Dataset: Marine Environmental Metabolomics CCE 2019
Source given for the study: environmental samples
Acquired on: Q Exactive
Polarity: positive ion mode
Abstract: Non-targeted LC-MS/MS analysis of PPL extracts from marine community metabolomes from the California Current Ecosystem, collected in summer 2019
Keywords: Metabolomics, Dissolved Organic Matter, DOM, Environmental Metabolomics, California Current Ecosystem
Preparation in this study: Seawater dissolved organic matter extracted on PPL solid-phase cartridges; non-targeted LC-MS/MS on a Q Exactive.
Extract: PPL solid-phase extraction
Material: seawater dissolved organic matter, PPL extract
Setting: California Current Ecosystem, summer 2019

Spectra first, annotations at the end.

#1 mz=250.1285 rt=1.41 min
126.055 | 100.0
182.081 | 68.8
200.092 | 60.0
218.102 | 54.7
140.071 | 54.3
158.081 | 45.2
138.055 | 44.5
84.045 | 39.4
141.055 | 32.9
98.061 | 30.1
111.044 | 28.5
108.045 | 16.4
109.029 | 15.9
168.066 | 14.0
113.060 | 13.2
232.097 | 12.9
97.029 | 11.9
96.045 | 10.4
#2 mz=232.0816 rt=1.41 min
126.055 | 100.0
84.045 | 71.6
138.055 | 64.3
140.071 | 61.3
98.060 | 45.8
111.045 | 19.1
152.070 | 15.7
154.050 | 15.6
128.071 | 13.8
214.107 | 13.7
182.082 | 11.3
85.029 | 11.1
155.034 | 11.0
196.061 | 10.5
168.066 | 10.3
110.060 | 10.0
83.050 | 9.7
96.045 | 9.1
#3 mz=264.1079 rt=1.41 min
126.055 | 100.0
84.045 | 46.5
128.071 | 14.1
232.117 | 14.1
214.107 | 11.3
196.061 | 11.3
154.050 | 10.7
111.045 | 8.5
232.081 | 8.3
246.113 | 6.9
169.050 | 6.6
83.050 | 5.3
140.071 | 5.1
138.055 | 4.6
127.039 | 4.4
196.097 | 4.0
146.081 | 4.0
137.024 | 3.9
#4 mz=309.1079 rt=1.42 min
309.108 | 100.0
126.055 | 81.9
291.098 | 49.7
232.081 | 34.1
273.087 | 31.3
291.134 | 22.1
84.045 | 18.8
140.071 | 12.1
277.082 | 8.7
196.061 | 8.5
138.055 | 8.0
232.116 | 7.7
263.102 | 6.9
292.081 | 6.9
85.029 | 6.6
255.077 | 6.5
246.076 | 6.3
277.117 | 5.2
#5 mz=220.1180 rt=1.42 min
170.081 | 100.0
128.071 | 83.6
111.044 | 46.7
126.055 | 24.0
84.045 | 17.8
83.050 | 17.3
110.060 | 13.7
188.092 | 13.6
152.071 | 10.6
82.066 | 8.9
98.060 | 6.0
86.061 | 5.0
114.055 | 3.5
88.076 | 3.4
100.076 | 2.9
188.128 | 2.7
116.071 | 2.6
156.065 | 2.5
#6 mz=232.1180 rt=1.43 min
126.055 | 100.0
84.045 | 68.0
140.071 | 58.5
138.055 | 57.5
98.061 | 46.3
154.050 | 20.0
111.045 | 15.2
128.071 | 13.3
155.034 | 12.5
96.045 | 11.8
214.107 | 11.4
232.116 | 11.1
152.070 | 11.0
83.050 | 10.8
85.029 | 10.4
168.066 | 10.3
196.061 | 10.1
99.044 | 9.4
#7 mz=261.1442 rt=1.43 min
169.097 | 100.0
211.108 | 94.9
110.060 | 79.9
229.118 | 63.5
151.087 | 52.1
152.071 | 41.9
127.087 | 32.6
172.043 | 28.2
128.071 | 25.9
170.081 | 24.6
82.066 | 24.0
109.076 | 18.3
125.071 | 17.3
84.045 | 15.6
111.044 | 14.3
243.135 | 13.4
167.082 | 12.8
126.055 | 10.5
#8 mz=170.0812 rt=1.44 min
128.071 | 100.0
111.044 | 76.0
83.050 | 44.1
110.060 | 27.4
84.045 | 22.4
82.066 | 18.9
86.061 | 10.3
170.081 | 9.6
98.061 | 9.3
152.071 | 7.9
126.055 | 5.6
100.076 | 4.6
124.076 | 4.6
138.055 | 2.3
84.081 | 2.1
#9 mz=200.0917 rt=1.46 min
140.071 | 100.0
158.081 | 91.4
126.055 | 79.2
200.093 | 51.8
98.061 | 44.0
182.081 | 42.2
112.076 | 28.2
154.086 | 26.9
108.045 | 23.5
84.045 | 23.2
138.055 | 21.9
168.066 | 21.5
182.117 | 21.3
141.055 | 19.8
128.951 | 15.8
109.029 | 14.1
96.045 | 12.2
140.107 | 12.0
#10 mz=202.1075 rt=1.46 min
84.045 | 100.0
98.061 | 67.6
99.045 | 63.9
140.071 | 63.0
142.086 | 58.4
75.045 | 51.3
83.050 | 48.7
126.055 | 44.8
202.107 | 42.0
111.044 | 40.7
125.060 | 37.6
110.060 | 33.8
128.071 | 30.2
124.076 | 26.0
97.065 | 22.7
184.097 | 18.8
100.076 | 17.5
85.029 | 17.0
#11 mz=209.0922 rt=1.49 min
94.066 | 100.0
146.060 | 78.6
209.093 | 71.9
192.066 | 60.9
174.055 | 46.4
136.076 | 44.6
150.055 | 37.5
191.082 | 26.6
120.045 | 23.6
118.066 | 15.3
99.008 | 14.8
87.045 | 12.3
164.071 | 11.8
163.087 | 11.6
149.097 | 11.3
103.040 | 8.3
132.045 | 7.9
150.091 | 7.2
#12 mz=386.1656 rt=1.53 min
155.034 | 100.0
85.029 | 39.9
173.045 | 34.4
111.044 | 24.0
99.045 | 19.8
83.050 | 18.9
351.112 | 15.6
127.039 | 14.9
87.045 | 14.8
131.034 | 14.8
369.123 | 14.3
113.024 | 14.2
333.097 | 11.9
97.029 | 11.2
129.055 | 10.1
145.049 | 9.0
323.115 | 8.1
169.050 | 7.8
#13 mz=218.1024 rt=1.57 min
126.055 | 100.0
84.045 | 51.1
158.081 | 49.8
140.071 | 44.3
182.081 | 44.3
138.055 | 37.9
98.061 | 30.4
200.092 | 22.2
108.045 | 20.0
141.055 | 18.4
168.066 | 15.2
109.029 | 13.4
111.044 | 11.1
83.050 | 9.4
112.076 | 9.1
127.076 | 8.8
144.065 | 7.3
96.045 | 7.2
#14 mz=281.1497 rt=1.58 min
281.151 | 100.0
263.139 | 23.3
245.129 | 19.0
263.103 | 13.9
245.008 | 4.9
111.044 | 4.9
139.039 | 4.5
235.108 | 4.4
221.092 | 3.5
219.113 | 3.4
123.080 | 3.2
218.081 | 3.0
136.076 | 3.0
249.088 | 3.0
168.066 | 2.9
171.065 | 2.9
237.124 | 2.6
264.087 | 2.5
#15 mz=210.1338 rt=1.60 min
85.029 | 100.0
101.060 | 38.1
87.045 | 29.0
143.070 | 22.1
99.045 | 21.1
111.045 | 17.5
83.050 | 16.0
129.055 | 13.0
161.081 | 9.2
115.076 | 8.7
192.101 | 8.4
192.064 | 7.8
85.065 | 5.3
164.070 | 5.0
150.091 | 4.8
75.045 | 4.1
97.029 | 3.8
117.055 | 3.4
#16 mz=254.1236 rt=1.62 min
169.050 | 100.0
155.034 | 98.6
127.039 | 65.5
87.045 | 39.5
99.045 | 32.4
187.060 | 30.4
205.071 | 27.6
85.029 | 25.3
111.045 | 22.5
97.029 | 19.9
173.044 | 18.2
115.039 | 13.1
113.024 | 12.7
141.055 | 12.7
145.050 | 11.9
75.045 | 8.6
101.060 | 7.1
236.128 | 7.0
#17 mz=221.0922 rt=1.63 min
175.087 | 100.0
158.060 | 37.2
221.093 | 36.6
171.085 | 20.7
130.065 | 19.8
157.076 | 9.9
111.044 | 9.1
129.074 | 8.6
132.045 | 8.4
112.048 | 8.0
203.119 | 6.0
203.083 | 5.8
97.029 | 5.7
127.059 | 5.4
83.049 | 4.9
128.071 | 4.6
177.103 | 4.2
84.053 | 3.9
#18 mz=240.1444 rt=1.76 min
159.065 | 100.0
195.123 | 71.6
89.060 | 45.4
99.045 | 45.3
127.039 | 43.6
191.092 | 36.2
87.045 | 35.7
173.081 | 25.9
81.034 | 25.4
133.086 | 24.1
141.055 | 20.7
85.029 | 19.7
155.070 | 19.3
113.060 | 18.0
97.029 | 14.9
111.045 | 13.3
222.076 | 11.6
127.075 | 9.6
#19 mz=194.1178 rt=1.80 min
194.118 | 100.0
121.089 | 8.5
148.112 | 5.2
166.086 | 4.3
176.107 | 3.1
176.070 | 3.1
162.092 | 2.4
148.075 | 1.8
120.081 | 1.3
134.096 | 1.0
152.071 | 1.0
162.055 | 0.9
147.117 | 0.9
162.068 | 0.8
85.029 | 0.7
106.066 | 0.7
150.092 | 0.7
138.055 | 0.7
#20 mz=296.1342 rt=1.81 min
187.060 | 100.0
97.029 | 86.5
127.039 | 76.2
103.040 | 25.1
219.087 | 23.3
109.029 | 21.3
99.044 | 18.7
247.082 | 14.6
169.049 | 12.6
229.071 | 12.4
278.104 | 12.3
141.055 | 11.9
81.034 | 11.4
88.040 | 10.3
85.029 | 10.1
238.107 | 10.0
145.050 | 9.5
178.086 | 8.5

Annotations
1 (250.1285): Ion C10H20NO6+, likely [M+H]+ of C10H19NO6; structure open. Class: Organooxygen compounds.
Assigned peaks: 84.045 = C4H6NO+ | 96.045 = C5H6NO+ | 97.029 = C5H5O2+ | 98.061 = C5H8NO+ | 108.045 = C6H6NO+ | 109.029 = C6H5O2+ | 111.044 = C6H7O2+ | 113.060 = C6H9O2+ | 126.055 = C6H8NO2+ | 138.055 = C7H8NO2+ | 140.071 = C7H10NO2+ | 141.055 = C7H9O3+ | 158.081 = C7H12NO3+ (loss of C3H8O3) | 168.066 = C8H10NO3+ (loss of C2H10O3) | 182.081 = C9H12NO3+ (loss of CH8O3) | 200.092 = C9H14NO4+ (loss of CH6O2) | 218.102 = C9H16NO5+ (loss of CH4O)
2 (232.0816): The ion is C9H14NO6+. Co-elutes with 4, which gives this ion as a fragment: possibly formed in the source.
Assigned peaks: 83.050 = C5H7O+ | 84.045 = C4H6NO+ | 85.029 = C4H5O2+ | 96.045 = C5H6NO+ | 98.060 = C5H8NO+ | 110.060 = C6H8NO+ | 111.045 = C6H7O2+ | 126.055 = C6H8NO2+ | 128.071 = C6H10NO2+ | 138.055 = C7H8NO2+ (loss of C2H6O4) | 140.071 = C7H10NO2+ (loss of C2H4O4) | 152.070 = C8H10NO2+ (loss of CH4O4) | 154.050 = C7H8NO3+ (loss of C2H6O3) | 155.034 = C7H7O4+ (loss of C2H7NO2) | 168.066 = C8H10NO3+ (loss of CH2O2 + H2O) | 196.061 = C9H10NO4+ (loss of 2 H2O)
3 (264.1079): Ion C10H18NO7+, likely [M+H]+ of C10H17NO7; structure open.
Assigned peaks: 83.050 = C5H7O+ | 84.045 = C4H6NO+ | 111.045 = C6H7O2+ | 126.055 = C6H8NO2+ | 127.039 = C6H7O3+ | 128.071 = C6H10NO2+ | 138.055 = C7H8NO2+ | 140.071 = C7H10NO2+ | 146.081 = C6H12NO3+ | 154.050 = C7H8NO3+ | 169.050 = C8H9O4+ (loss of C2H9NO3) | 196.061 = C9H10NO4+ (loss of CH8O3)
4 (309.1079): The ion is C14H17N2O6+.
Assigned peaks: 84.045 = C4H6NO+ | 85.029 = C4H5O2+ | 126.055 = C6H8NO2+ | 138.055 = C7H8NO2+ | 140.071 = C7H10NO2+ | 196.061 = C9H10NO4+ | 246.076 = C13H12NO4+ (loss of CH5NO2) | 255.077 = C14H11N2O3+ (loss of 3 H2O) | 273.087 = C14H13N2O4+ (loss of 2 H2O) | 277.082 = C13H13N2O5+ (loss of CH4O) | 291.098 = C14H15N2O5+ (loss of H2O) | 292.081 = C14H14NO6+ (loss of NH3) | 309.108 = C14H17N2O6+ (precursor)
Chance of each structure for C14H16N2O6 [M+H]+: Indicaxanthin, O=C([O-])C1=CC(=CC=[N+]2CCCC2C(=O)O)CC(C(=O)O)N1: 0.11 | not listed: 0.89
5 (220.1180): The ion is C9H18NO5+. Class: Organooxygen compounds.
Assigned peaks: 82.066 = C5H8N+ | 83.050 = C5H7O+ | 84.045 = C4H6NO+ | 86.061 = C4H8NO+ | 98.060 = C5H8NO+ | 110.060 = C6H8NO+ | 111.044 = C6H7O2+ | 126.055 = C6H8NO2+ (loss of C3H10O3) | 128.071 = C6H10NO2+ (loss of C3H8O3) | 152.071 = C8H10NO2+ (loss of CH8O3) | 170.081 = C8H12NO3+ (loss of CH6O2) | 188.092 = C8H14NO4+ (loss of CH4O)
6 (232.1180): The ion is C10H18NO5+.
Assigned peaks: 83.050 = C5H7O+ | 84.045 = C4H6NO+ | 85.029 = C4H5O2+ | 96.045 = C5H6NO+ | 98.061 = C5H8NO+ | 99.044 = C5H7O2+ | 111.045 = C6H7O2+ | 126.055 = C6H8NO2+ | 128.071 = C6H10NO2+ | 138.055 = C7H8NO2+ (loss of C3H10O3) | 140.071 = C7H10NO2+ (loss of C3H8O3) | 152.070 = C8H10NO2+ (loss of C2H8O3) | 154.050 = C7H8NO3+ (loss of C3H10O2) | 155.034 = C7H7O4+ (loss of C3H11NO) | 168.066 = C8H10NO3+ (loss of C2H8O2) | 232.116 = C10H18NO5+ (precursor)
7 (261.1442): Ion C11H21N2O5+, likely [M+H]+ of C11H20N2O5; structure open.
Assigned peaks: 82.066 = C5H8N+ | 84.045 = C4H6NO+ | 109.076 = C6H9N2+ | 110.060 = C6H8NO+ | 111.044 = C6H7O2+ | 125.071 = C6H9N2O+ | 126.055 = C6H8NO2+ | 127.087 = C6H11N2O+ | 128.071 = C6H10NO2+ | 151.087 = C8H11N2O+ | 152.071 = C8H10NO2+ | 167.082 = C8H11N2O2+ (loss of C3H10O3) | 169.097 = C8H13N2O2+ (loss of C3H8O3) | 170.081 = C8H12NO3+ (loss of C3H9NO2) | 211.108 = C10H15N2O3+ (loss of CH6O2) | 229.118 = C10H17N2O4+ (loss of CH4O) | 243.135 = C11H19N2O4+ (loss of H2O)
8 (170.0812): The ion is C8H12NO3+. Possibly formed in the source.
Assigned peaks: 82.066 = C5H8N+ (loss of C3H4O3) | 83.050 = C5H7O+ (loss of C3H5NO2) | 84.045 = C4H6NO+ (loss of C4H6O2) | 86.061 = C4H8NO+ (loss of C4H4O2) | 98.061 = C5H8NO+ (loss of C3H4O2) | 100.076 = C5H10NO+ (loss of C3H2O2) | 110.060 = C6H8NO+ (loss of C2H4O2) | 111.044 = C6H7O2+ (loss of C2H5NO) | 124.076 = C7H10NO+ (loss of CH2O2) | 126.055 = C6H8NO2+ (loss of C2H4O) | 128.071 = C6H10NO2+ (loss of C2H2O) | 152.071 = C8H10NO2+ (loss of H2O) | 170.081 = C8H12NO3+ (precursor)
9 (200.0917): The ion is C9H14NO4+.
Assigned peaks: 84.045 = C4H6NO+ | 96.045 = C5H6NO+ | 98.061 = C5H8NO+ | 108.045 = C6H6NO+ (loss of C3H8O3) | 109.029 = C6H5O2+ (loss of C3H9NO2) | 112.076 = C6H10NO+ (loss of C3H4O3) | 126.055 = C6H8NO2+ (loss of C3H6O2) | 138.055 = C7H8NO2+ (loss of C2H6O2) | 140.071 = C7H10NO2+ (loss of C2H4O2) | 141.055 = C7H9O3+ (loss of C2H5NO) | 154.086 = C8H12NO2+ (loss of CH2O2) | 158.081 = C7H12NO3+ (loss of C2H2O) | 168.066 = C8H10NO3+ (loss of CH4O) | 182.081 = C9H12NO3+ (loss of H2O) | 200.093 = C9H14NO4+ (precursor)
10 (202.1075): The ion is C9H16NO4+. Possibly formed in the source.
Assigned peaks: 75.045 = C3H7O2+ | 83.050 = C5H7O+ | 84.045 = C4H6NO+ | 85.029 = C4H5O2+ | 97.065 = C6H9O+ | 98.061 = C5H8NO+ | 99.045 = C5H7O2+ | 100.076 = C5H10NO+ | 110.060 = C6H8NO+ (loss of C3H8O3) | 111.044 = C6H7O2+ (loss of C3H9NO2) | 124.076 = C7H10NO+ (loss of C2H6O3) | 125.060 = C7H9O2+ (loss of C2H7NO2) | 126.055 = C6H8NO2+ (loss of C3H8O2) | 128.071 = C6H10NO2+ (loss of C3H6O2) | 140.071 = C7H10NO2+ (loss of C2H6O2) | 142.086 = C7H12NO2+ (loss of C2H4O2) | 184.097 = C9H14NO3+ (loss of H2O) | 202.107 = C9H16NO4+ (precursor)
11 (209.0922): [M+H]+ of C10H12N2O3. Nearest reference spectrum Kynurenine, O=C(CC(N)C(=O)O)c1ccccc1N; the fit is partial, so an isomer is as likely. Class: Organooxygen compounds.
Assigned peaks: 94.066 = C6H8N+ | 99.008 = C4H3O3+ | 118.066 = C8H8N+ (loss of C2H5NO3) | 120.045 = C7H6NO+ (loss of C3H7NO2) | 132.045 = C8H6NO+ (loss of C2H7NO2) | 136.076 = C8H10NO+ (loss of C2H3NO2) | 146.060 = C9H8NO+ (loss of CH5NO2) | 150.055 = C8H8NO2+ (loss of C2H5NO) | 163.087 = C9H11N2O+ (loss of CH2O2) | 164.071 = C9H10NO2+ (loss of CH3NO) | 174.055 = C10H8NO2+ (loss of H2O + NH3) | 192.066 = C10H10NO3+ (loss of NH3) | 209.093 = C10H13N2O3+ (precursor)
12 (386.1656): Ion C14H28NO11+, likely [M+NH4]+ of C14H24O11; structure open. Class: Organooxygen compounds.
Assigned peaks: 83.050 = C5H7O+ | 85.029 = C4H5O2+ | 87.045 = C4H7O2+ | 97.029 = C5H5O2+ | 99.045 = C5H7O2+ | 111.044 = C6H7O2+ | 113.024 = C5H5O3+ | 127.039 = C6H7O3+ | 129.055 = C6H9O3+ | 131.034 = C5H7O4+ | 145.049 = C6H9O4+ | 155.034 = C7H7O4+ | 169.050 = C8H9O4+ | 173.045 = C7H9O5+
13 (218.1024): Level 3: related to the [M+H-H2O]+ ion of N-Acetyl-D-Mannosamine, CC(=O)NC(C=O)C(O)C(O)C(O)CO, with +CH2 (+14.0157 Da). Ion formula C9H16NO5+. The link is tentative.
Assigned peaks: 83.050 = C5H7O+ | 84.045 = C4H6NO+ | 96.045 = C5H6NO+ | 98.061 = C5H8NO+ | 108.045 = C6H6NO+ | 109.029 = C6H5O2+ | 111.044 = C6H7O2+ | 112.076 = C6H10NO+ | 126.055 = C6H8NO2+ (loss of C3H8O3) | 138.055 = C7H8NO2+ (loss of C2H8O3) | 140.071 = C7H10NO2+ (loss of C2H6O3) | 141.055 = C7H9O3+ (loss of C2H7NO2) | 144.065 = C6H10NO3+ (loss of C3H6O2) | 158.081 = C7H12NO3+ (loss of C2H4O2) | 168.066 = C8H10NO3+ (loss of CH6O2) | 182.081 = C9H12NO3+ (loss of 2 H2O) | 200.092 = C9H14NO4+ (loss of H2O)
14 (281.1497): The ion is C14H21N2O4+.
Assigned peaks: 111.044 = C6H7O2+ | 123.080 = C8H11O+ | 136.076 = C8H10NO+ | 139.039 = C7H7O3+ | 168.066 = C8H10NO3+ | 171.065 = C8H11O4+ | 218.081 = C12H12NO3+ (loss of C2H9NO) | 219.113 = C12H15N2O2+ (loss of C2H6O2) | 221.092 = C11H13N2O3+ (loss of C3H8O) | 235.108 = C12H15N2O3+ (loss of C2H6O) | 237.124 = C12H17N2O3+ (loss of C2H4O) | 245.129 = C14H17N2O2+ (loss of 2 H2O) | 263.139 = C14H19N2O3+ (loss of H2O) | 281.151 = C14H21N2O4+ (precursor)
15 (210.1338): Ion C8H20NO5+, likely [M+NH4]+ of C8H16O5; structure open. Class: Organooxygen compounds.
Assigned peaks: 75.045 = C3H7O2+ | 83.050 = C5H7O+ | 85.029 = C4H5O2+ | 85.065 = C5H9O+ | 87.045 = C4H7O2+ | 99.045 = C5H7O2+ | 101.060 = C5H9O2+ | 111.045 = C6H7O2+ (loss of C2H13NO3) | 115.076 = C6H11O2+ (loss of C2H9NO3) | 129.055 = C6H9O3+ (loss of C2H11NO2) | 143.070 = C7H11O3+ (loss of CH9NO2) | 161.081 = C7H13O4+ (loss of CH7NO)
16 (254.1236): Ion C9H20NO7+, likely [M+NH4]+ of C9H16O7; structure open.
Assigned peaks: 75.045 = C3H7O2+ | 85.029 = C4H5O2+ | 87.045 = C4H7O2+ | 97.029 = C5H5O2+ | 99.045 = C5H7O2+ | 101.060 = C5H9O2+ | 111.045 = C6H7O2+ | 113.024 = C5H5O3+ | 115.039 = C5H7O3+ | 127.039 = C6H7O3+ | 141.055 = C7H9O3+ | 145.050 = C6H9O4+ | 155.034 = C7H7O4+ (loss of C2H13NO3) | 169.050 = C8H9O4+ (loss of CH11NO3) | 173.044 = C7H9O5+ (loss of C2H11NO2) | 187.060 = C8H11O5+ (loss of CH9NO2) | 205.071 = C8H13O6+ (loss of CH7NO)
17 (221.0922): The ion is C11H13N2O3+.
Assigned peaks: 83.049 = C5H7O+ | 97.029 = C5H5O2+ | 111.044 = C6H7O2+ | 128.071 = C6H10NO2+ (loss of C5H3NO) | 130.065 = C9H8N+ (loss of C2H5NO3) | 132.045 = C8H6NO+ (loss of C3H7NO2) | 157.076 = C10H9N2+ (loss of CH2O2 + H2O) | 158.060 = C10H8NO+ (loss of CH5NO2) | 175.087 = C10H11N2O+ (loss of CH2O2) | 177.103 = C10H13N2O+ (loss of CO2) | 203.083 = C11H11N2O2+ (loss of H2O) | 221.093 = C11H13N2O3+ (precursor)
18 (240.1444): Ion C9H22NO6+, likely [M+NH4]+ of C9H18O6; structure open.
Assigned peaks: 81.034 = C5H5O+ | 85.029 = C4H5O2+ | 87.045 = C4H7O2+ | 89.060 = C4H9O2+ | 97.029 = C5H5O2+ | 99.045 = C5H7O2+ | 111.045 = C6H7O2+ | 113.060 = C6H9O2+ | 127.039 = C6H7O3+ | 127.075 = C7H11O2+ | 133.086 = C6H13O3+ | 141.055 = C7H9O3+ (loss of C2H13NO3) | 155.070 = C8H11O3+ (loss of CH11NO3) | 159.065 = C7H11O4+ (loss of C2H11NO2) | 173.081 = C8H13O4+ (loss of CH9NO2) | 191.092 = C8H15O5+ (loss of CH7NO) | 195.123 = C8H19O5+ (loss of CH3NO)
19 (194.1178): The ion is C11H16NO2+.
Assigned peaks: 85.029 = C4H5O2+ | 106.066 = C7H8N+ (loss of C4H8O2) | 120.081 = C8H10N+ (loss of C3H6O2) | 121.089 = C8H11N+• | 134.096 = C9H12N+ (loss of C2H4O2) | 138.055 = C7H8NO2+ (loss of C4H8) | 148.112 = C10H14N+ (loss of CH2O2) | 150.092 = C9H12NO+ (loss of C2H4O) | 152.071 = C8H10NO2+ (loss of C3H6) | 162.092 = C10H12NO+ (loss of CH4O) | 166.086 = C9H12NO2+ (loss of C2H4) | 176.107 = C11H14NO+ (loss of H2O) | 194.118 = C11H16NO2+ (precursor)
20 (296.1342): Ion C11H22NO8+, likely [M+NH4]+ of C11H18O8; structure open.
Assigned peaks: 81.034 = C5H5O+ | 85.029 = C4H5O2+ | 97.029 = C5H5O2+ | 99.044 = C5H7O2+ | 103.040 = C4H7O3+ | 109.029 = C6H5O2+ | 127.039 = C6H7O3+ | 141.055 = C7H9O3+ | 145.050 = C6H9O4+ | 169.049 = C8H9O4+ | 187.060 = C8H11O5+ | 219.087 = C9H15O6+ (loss of C2H7NO2) | 229.071 = C10H13O6+ (loss of CH9NO2) | 247.082 = C10H15O7+ (loss of CH7NO)
